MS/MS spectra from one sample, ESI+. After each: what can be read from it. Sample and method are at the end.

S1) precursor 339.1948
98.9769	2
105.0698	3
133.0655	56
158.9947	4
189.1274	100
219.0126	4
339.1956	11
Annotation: Ion formula C22H27O3+; adduct and structure open. (p = 0.99). Retention 1.6 min.
Peaks:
- 133.0655 C9H9O+
- 189.1274 C13H17O+
- 339.1956 precursor

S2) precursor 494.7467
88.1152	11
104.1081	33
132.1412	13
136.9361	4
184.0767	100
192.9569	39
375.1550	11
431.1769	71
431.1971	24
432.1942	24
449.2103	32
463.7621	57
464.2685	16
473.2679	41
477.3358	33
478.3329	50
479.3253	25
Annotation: Not annotated. Retention 1.7 min.

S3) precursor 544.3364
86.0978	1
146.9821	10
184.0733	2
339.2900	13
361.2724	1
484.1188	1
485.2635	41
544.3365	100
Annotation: Likely formula C26H52NO7P ([M+Na]+, ion C26H52NNaO7P+). Class: Glycerophospholipids. (p = 0.98). Retention 1.7 min.
Peaks:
- 146.9821 C2H5NaO4P+
- 339.2900 C21H39O3+
- 485.2635 C23H43NaO7P+ (C3H9N lost)
- 544.3365 precursor

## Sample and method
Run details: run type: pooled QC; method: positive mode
Dataset: Metabolomics Workbench ST000674 - GNPS - Bmal1-ethanol based diet and liver injury
Accession: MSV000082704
